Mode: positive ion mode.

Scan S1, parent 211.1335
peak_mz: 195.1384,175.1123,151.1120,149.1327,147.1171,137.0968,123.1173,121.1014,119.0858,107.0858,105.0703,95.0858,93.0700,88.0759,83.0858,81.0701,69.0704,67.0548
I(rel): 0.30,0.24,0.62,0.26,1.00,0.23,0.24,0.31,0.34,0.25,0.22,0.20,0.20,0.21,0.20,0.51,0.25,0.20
ann: -,C12H15O+ (loss of 2 H2O),C10H15O+ (loss of C2H4O2),C11H17+ (loss of CH2O3),C11H15+ (loss of CH2O2 + H2O),C9H13O+ (loss of C3H6O2),C9H15+ (loss of C3H4O3),C9H13+ (loss of C3H6O3),C9H11+ (loss of C3H8O3),C8H11+,C8H9+,C7H11+,C7H9+,-,C6H11+,C6H9+,C5H9+,C5H7+
Best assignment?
The ion is C12H19O3+. RT 219 s.

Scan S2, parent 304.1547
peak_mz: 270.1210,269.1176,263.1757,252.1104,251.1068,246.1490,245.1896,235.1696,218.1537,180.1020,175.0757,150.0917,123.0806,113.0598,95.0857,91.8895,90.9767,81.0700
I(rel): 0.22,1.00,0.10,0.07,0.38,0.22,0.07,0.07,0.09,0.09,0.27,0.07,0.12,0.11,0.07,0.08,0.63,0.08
ann: -,C17H17O3+ (loss of H2O + NH3),-,-,C17H15O2+ (loss of 2 H2O + NH3),C15H20NO2+ (loss of C2H2O2),-,-,C14H20NO+ (loss of C3H2O3),C10H14NO2+,C11H11O2+,C9H12NO+,C8H11O+,C6H9O2+,C7H11+,-,-,C6H9+
Annotation?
The ion is C17H22NO4+. RT 222 s.

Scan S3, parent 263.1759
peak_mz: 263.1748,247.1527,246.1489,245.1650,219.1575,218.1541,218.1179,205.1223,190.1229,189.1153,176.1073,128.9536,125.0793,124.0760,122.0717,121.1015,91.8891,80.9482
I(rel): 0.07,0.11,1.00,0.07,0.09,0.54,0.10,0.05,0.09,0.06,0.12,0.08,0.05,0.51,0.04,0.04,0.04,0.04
ann: C15H23N2O2+ precursor,-,C15H20NO2+ (loss of NH3),C15H21N2O+ (loss of H2O),-,C14H20NO+ (loss of CH3NO),C13H16NO2+ (loss of C2H7N),C13H17O2+ (loss of C2H6N2),C12H16NO+ (loss of C3H7NO),-,C11H14NO+ (loss of C4H9NO),-,-,C7H10NO+,-,-,-,-
Identity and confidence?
The ion is C15H23N2O2+. RT 223 s.

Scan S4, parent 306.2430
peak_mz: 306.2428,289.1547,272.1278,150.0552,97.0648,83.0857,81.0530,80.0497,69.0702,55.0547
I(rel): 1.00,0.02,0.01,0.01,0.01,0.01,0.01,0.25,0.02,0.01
ann: C19H32NO2+ precursor,-,-,C8H8NO2+,-,C6H11+,-,C5H6N+,C5H9+,-
Identity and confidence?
The ion is C19H32NO2+. RT 226 s.

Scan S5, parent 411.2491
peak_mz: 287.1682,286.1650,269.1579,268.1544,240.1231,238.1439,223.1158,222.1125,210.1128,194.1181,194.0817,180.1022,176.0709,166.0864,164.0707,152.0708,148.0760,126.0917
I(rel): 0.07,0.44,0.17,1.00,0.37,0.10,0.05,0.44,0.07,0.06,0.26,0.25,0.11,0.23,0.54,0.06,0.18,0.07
ann: -,C14H24NO5+,-,C14H22NO4+,C12H18NO4+,C13H20NO3+,-,C12H16NO3+,C11H16NO3+,C11H16NO2+,C10H12NO3+,C10H14NO2+,C10H10NO2+,C9H12NO2+,C9H10NO2+,C8H10NO2+,C9H10NO+,C7H12NO+
Annotation?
Likely formula C21H34N2O6 ([M+H]+, ion C21H35N2O6+). RT 229 s.

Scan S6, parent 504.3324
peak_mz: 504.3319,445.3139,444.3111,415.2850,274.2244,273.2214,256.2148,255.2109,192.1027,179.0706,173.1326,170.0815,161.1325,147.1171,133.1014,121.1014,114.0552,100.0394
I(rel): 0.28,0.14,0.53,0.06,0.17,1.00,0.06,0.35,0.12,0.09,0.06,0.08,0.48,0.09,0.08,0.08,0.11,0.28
ann: C29H46NO6+ precursor,-,C27H42NO4+ (loss of C2H4O2),C26H39O4+ (loss of C3H7NO2),-,C19H29O+,-,C19H27+,C11H14NO2+,C10H11O3+,C13H17+,C8H12NO3+,C12H17+,C11H15+,C10H13+,C9H13+,C5H8NO2+,C4H6NO2+
Which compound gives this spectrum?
Likely formula C29H45NO6 ([M+H]+, ion C29H46NO6+). Likely class: Steroids and steroid derivatives. RT 230 s.
Chance of each structure for C29H45NO6 [M+H]+: CC(=O)OC1CC(C(=O)O)CNC12OC1CC3C4CCC5CC(O)CCC5(C)C4CCC3(C)C1C2C (in silico): 11%; other: 89%

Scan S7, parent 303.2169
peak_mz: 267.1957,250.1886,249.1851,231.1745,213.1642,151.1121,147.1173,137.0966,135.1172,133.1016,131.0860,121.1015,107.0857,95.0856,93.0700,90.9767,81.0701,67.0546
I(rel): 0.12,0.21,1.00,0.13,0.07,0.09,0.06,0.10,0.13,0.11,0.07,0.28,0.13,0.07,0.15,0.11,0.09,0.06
ann: C16H27O3+ (loss of 2 H2O),-,C16H25O2+ (loss of 3 H2O),C16H23O+ (loss of H8O4),C16H21+ (loss of H10O5),-,C11H15+,-,C10H15+,C10H13+,C10H11+,C9H13+,C8H11+,C7H11+,C7H9+,-,C6H9+,C5H7+
Identity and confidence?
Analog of 13,14-dihydro Prostaglandin F1-alpha (CCCCCC(O)CCC1C(O)CC(O)C1CCCCCCC(=O)O); mass difference -56.0626, -C4H8. That gives C16H30O5 ([M+H]+). The scaffold is a hypothesis. RT 234 s.

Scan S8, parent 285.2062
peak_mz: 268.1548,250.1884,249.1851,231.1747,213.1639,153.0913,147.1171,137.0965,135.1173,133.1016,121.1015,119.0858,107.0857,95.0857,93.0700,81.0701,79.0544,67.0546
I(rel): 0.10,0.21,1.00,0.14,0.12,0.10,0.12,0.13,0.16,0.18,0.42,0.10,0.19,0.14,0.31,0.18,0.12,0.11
ann: -,-,C16H25O2+ (loss of 2 H2O),C16H23O+ (loss of 3 H2O),C16H21+ (loss of H8O4),C9H13O2+,C11H15+,C9H13O+,C10H15+,C10H13+,C9H13+,C9H11+,C8H11+,C7H11+,C7H9+,C6H9+,C6H7+,C5H7+
What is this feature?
The ion is C16H29O4+. RT 235 s.

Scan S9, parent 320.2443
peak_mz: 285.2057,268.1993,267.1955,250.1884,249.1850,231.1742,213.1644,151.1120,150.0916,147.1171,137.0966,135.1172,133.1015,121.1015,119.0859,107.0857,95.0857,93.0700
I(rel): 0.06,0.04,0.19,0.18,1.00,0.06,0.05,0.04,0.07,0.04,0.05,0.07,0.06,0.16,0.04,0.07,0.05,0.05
ann: C16H29O4+ (loss of H2O + NH3),-,C16H27O3+ (loss of 2 H2O + NH3),-,C16H25O2+ (loss of H9NO3),C16H23O+ (loss of H11NO4),-,-,C9H12NO+,C11H15+,C9H13O+,C10H15+,C10H13+,C9H13+,C9H11+,C8H11+,C7H11+,C7H9+
Which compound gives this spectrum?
Likely formula C16H30O5 ([M+NH4]+, ion C16H34NO5+). RT 235 s.

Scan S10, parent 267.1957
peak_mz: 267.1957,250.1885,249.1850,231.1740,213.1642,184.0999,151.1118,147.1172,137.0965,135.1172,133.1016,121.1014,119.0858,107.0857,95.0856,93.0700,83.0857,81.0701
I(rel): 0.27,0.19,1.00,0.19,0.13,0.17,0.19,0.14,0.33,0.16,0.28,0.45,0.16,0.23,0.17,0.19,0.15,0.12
ann: C16H27O3+ precursor,-,C16H25O2+ (loss of H2O),C16H23O+ (loss of 2 H2O),C16H21+ (loss of 3 H2O),-,C10H15O+,C11H15+,C9H13O+,C10H15+,C10H13+,C9H13+,C9H11+,C8H11+,C7H11+,C7H9+,C6H11+,C6H9+
Which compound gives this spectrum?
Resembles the [M+H-2H2O]+ spectrum of FA 18:2;O3 (m/z 293.2111); the precursor differs by -C2H2. That gives C16H27O3+. The scaffold is a hypothesis. May be an in-source fragment of S9. RT 235 s.

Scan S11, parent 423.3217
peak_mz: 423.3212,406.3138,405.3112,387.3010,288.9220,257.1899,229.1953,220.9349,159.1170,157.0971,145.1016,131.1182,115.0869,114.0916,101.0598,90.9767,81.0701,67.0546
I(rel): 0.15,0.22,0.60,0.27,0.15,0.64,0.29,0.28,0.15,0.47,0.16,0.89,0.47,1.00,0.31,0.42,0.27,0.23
ann: C24H43N2O4+ precursor,-,C24H41N2O3+ (loss of H2O),C24H39N2O2+ (loss of 2 H2O),-,-,C17H25+,-,C12H15+,C7H13N2O2+,C11H13+,C6H15N2O+,C5H11N2O+,C6H12NO+,C5H9O2+,-,C6H9+,C5H7+
What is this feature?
Likely formula C24H42N2O4 ([M+H]+, ion C24H43N2O4+). RT 252 s.

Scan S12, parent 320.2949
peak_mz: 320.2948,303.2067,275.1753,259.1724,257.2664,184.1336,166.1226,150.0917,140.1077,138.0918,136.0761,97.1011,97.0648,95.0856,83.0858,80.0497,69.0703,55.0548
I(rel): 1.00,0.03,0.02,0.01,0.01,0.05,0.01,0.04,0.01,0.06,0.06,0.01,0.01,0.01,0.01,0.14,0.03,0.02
ann: C21H38NO+ precursor,-,-,-,-,-,C10H16NO+,C9H12NO+,C8H14NO+,C8H12NO+,C8H10NO+,C7H13+,C6H9O+,C7H11+,C6H11+,C5H6N+,C5H9+,C4H7+
What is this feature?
The ion is C21H38NO+. RT 252 s.
Chance of each structure for C21H38NO [M]+: 16-pyridin-1-ium-1-ylhexadecan-1-ol, OCCCCCCCCCCCCCCCC[n+]1ccccc1: 21%; other: 79%

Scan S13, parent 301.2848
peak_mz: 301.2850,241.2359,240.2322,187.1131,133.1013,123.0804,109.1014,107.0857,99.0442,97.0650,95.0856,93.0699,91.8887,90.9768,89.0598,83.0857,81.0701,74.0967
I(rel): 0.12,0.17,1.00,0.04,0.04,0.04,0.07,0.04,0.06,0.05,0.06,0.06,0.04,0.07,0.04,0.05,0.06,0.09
ann: C17H37N2O2+ precursor,-,C15H30NO+ (loss of C2H7NO),-,C10H13+,C8H11O+,C8H13+,C8H11+,C5H7O2+,C6H9O+,C7H11+,C7H9+,-,-,-,C6H11+,C6H9+,C4H12N+
Identity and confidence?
The ion is C17H37N2O2+. RT 253 s.
Chance of each structure for C17H36N2O2 [M+H]+: lauramidopropyl dimethylamine oxide, CCCCCCCCCCCC(=O)NCCC[N+](C)(C)[O-]: 23%; other: 77%

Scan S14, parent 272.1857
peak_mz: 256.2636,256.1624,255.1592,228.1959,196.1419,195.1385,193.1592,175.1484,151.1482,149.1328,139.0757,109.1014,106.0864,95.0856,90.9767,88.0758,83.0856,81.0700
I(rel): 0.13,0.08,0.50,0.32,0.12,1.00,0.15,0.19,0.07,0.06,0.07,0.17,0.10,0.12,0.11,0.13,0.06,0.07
ann: -,-,C14H23O4+ (loss of NH3),C13H26NO2+ (loss of CO2),-,C12H19O2+ (loss of C2H7NO2),C13H21O+ (loss of CH5NO3),C13H19+ (loss of CH7NO4),C11H19+,C11H17+,C8H11O2+,C8H13+,-,C7H11+,-,-,C6H11+,C6H9+
Annotation?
The ion is C14H26NO4+. RT 254 s.

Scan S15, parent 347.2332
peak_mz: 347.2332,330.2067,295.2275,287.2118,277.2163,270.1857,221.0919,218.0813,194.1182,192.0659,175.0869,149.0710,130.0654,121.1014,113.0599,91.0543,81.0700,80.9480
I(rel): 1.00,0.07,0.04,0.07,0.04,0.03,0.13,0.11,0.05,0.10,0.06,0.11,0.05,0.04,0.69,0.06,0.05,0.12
ann: C20H31N2O3+ precursor,C20H28NO3+ (loss of NH3),-,C18H27N2O+ (loss of C2H4O2),C18H29O2+ (loss of C2H2N2O),C18H24NO+ (loss of C2H7NO2),C11H13N2O3+,C12H12NO3+,C11H16NO2+,C10H10NO3+,C10H11N2O+,C8H9N2O+,C9H8N+,C9H13+,C6H9O2+,C7H7+,C6H9+,-
What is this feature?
The ion is C20H31N2O3+. RT 258 s.

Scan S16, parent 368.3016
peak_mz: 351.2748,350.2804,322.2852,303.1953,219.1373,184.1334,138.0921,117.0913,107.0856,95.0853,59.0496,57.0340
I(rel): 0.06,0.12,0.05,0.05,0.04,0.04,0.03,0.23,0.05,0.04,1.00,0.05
ann: C18H39O6+ (loss of NH3),-,-,-,-,C10H18NO2+,-,C6H13O2+,C8H11+,-,C3H7O+,C3H5O+
What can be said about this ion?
Likely formula C18H38O6 ([M+NH4]+, ion C18H42NO6+). Likely class: Organooxygen compounds. RT 259 s.
Chance of each structure for C18H38O6 [M+NH4]+: CCCOC(C)COC(C)COC(C)COC(C)COC(C)CO: 19%; CC(O)COC(C)COC(C)COC(C)COC(C)COC(C)C (in silico): 14%; CC(C)OC(C)COC(C)COC(C)COC(C)COC(C)CO: 6%; CCCOCC(C)OCC(C)OCC(C)OCC(C)OCC(C)O: 6%; other: 55%

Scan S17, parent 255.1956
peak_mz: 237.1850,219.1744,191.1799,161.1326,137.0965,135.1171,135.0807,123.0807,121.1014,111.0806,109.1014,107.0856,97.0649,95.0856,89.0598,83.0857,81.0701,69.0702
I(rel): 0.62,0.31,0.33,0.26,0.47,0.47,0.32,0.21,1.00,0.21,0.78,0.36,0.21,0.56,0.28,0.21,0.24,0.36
ann: C15H25O2+ (loss of H2O),C15H23O+ (loss of 2 H2O),C14H23+ (loss of CH2O2 + H2O),C12H17+ (loss of C3H10O3),C9H13O+,C10H15+,C9H11O+,C8H11O+,C9H13+,C7H11O+,C8H13+,C8H11+,C6H9O+,C7H11+,-,C6H11+,C6H9+,C5H9+
Annotation?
The ion is C15H27O3+. RT 272 s.

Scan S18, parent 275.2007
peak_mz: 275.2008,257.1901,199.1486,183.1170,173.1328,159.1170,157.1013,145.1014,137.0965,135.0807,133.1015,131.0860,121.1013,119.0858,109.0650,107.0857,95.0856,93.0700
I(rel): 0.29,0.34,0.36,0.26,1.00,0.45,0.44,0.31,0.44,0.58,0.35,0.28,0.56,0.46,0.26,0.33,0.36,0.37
ann: C18H27O2+ precursor,C18H25O+ (loss of H2O),C15H19+ (loss of C3H8O2),-,C13H17+,C12H15+,C12H13+,C11H13+,C9H13O+,C9H11O+,C10H13+,C10H11+,C9H13+,C9H11+,C7H9O+,C8H11+,C7H11+,C7H9+
Which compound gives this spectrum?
The ion is C18H27O2+. Likely class: Prenol lipids. RT 273 s.

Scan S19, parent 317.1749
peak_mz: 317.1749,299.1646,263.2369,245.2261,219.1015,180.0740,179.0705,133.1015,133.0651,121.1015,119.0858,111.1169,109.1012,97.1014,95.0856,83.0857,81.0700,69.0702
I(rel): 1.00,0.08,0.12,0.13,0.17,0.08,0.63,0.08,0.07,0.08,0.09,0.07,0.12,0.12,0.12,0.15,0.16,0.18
ann: C19H25O4+ precursor,C19H23O3+ (loss of H2O),-,-,C13H15O3+ (loss of C6H10O),-,C10H11O3+,C10H13+,C9H9O+,C9H13+,C9H11+,C8H15+,C8H13+,C7H13+,C7H11+,C6H11+,C6H9+,C5H9+
Best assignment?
The ion is C19H25O4+. RT 276 s.

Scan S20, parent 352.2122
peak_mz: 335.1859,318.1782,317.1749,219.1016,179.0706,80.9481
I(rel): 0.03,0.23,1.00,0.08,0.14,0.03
ann: -,-,C19H25O4+ (loss of H2O + NH3),C13H15O3+,C10H11O3+,-
What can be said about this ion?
Likely formula C19H26O5 ([M+NH4]+, ion C19H30NO5+). RT 276 s.

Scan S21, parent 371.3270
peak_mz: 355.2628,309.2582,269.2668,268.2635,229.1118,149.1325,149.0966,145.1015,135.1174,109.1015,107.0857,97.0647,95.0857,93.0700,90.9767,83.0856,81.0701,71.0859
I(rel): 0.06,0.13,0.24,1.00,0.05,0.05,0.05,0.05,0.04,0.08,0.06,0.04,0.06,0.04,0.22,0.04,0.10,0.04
ann: -,-,-,C17H34NO+,-,C11H17+,C10H13O+,C11H13+,C10H15+,C8H13+,C8H11+,C6H9O+,C7H11+,C7H9+,-,-,C6H9+,-
What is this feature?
The ion is C21H43N2O3+. RT 282 s.

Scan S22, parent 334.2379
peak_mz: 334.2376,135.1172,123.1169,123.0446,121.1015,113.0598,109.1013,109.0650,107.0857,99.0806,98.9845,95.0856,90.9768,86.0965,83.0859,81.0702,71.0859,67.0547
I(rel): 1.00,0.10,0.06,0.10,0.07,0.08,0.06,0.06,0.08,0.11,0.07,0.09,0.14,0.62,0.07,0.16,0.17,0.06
ann: C20H32NO3+ precursor,C10H15+,C9H15+,C7H7O2+,C9H13+,C6H9O2+,C8H13+,C7H9O+,C8H11+,C6H11O+,-,C7H11+,-,C5H12N+,C6H11+,C6H9+,C5H11+,C5H7+
What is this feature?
The ion is C20H32NO3+. RT 284 s.

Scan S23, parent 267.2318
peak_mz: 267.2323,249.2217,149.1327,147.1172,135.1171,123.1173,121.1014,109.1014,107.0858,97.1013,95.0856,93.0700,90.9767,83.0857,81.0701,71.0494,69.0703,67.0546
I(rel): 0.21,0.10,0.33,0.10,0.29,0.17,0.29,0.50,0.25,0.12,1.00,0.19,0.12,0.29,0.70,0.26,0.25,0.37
ann: C17H31O2+ precursor,C17H29O+ (loss of H2O),C11H17+,-,C10H15+,C9H15+,C9H13+,C8H13+,C8H11+,C7H13+,C7H11+,C7H9+,-,C6H11+,C6H9+,C4H7O+,C5H9+,C5H7+
What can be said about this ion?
The ion is C17H31O2+. RT 286 s.

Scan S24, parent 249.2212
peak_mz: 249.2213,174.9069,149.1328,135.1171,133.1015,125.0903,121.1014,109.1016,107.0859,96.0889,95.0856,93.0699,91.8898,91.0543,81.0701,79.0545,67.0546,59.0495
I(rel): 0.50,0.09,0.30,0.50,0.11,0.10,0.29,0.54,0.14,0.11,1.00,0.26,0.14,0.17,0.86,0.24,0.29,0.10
ann: C17H29O+ precursor,-,C11H17+,C10H15+,C10H13+,-,C9H13+,C8H13+,C8H11+,-,C7H11+,C7H9+,-,C7H7+,C6H9+,C6H7+,C5H7+,C3H7O+
Best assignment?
The ion is C17H29O+. RT 287 s.

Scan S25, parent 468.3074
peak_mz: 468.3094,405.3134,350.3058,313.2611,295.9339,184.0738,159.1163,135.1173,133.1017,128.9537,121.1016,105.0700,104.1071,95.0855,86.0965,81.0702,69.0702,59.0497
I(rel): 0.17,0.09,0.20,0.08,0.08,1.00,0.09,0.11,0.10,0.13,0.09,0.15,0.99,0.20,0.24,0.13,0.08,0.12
ann: C22H47NO7P+ precursor,-,-,-,-,C5H15NO4P+,C12H15+,C10H15+,C10H13+,-,C9H13+,C8H9+,C5H14NO+,C7H11+,C5H12N+,C6H9+,C5H9+,C3H7O+
Best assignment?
Fragments are those of a lysophosphatidylcholine. Mass fits LPC 14:0, C22H46NO7P, as [M+H]+. RT 288 s.

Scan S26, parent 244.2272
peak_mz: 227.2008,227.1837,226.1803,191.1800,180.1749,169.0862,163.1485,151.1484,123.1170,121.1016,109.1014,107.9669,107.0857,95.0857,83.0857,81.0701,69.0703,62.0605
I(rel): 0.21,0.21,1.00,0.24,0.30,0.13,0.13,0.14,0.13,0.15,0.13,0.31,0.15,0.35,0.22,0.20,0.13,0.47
ann: C14H27O2+ (loss of NH3),-,-,C14H23+ (loss of 2 H2O + NH3),C12H22N+ (loss of C2H8O2),-,C12H19+ (loss of C2H11NO2),C11H19+ (loss of C3H11NO2),C9H15+,C9H13+,C8H13+,-,C8H11+,C7H11+,C6H11+,C6H9+,C5H9+,C2H8NO+
Identity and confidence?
N-acylethanolamine; NAE 12:0; C14H29NO2; [M+H]+. RT 293 s.

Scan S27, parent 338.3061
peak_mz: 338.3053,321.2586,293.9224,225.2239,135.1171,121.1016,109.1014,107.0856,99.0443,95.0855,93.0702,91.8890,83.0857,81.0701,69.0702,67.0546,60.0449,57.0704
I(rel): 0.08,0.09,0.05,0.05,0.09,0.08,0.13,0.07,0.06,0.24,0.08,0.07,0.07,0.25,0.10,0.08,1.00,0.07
ann: C21H40NO2+ precursor,-,-,-,C10H15+,C9H13+,C8H13+,C8H11+,C5H7O2+,C7H11+,C7H9+,-,C6H11+,C6H9+,C5H9+,C5H7+,C2H6NO+,C4H9+
What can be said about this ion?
Likely formula C21H39NO2 ([M+H]+, ion C21H40NO2+). RT 298 s.

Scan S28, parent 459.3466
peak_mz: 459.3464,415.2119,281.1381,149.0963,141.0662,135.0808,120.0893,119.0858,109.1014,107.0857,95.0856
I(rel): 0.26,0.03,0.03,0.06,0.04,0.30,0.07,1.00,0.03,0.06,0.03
ann: C29H47O4+ precursor,-,-,C10H13O+,-,C9H11O+,-,C9H11+,-,C8H11+,-
Identity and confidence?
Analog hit: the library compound | CCC1C(O)C2C(CC(O)C3(C)C(C(C)CC(C)C(=O)O)CCC23)C2(C)CCC(O)CC12 | [M+H-2H2O]+ | delta +44.0262 | +C2H4O. That gives C29H47O4+. The scaffold is a hypothesis. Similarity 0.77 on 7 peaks. RT 302 s.

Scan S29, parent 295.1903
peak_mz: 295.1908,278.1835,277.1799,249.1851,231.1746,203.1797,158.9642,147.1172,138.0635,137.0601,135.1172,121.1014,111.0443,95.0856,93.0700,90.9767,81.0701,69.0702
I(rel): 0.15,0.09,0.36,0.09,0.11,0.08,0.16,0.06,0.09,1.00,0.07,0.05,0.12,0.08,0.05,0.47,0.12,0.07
ann: C17H27O4+ precursor,-,C17H25O3+ (loss of H2O),C16H25O2+ (loss of CH2O2),C16H23O+ (loss of CH2O2 + H2O),C15H23+ (loss of C2H4O4),-,C11H15+,-,C8H9O2+,C10H15+,C9H13+,C6H7O2+,C7H11+,C7H9+,-,C6H9+,C5H9+
Best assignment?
The ion is C17H27O4+. RT 315 s.
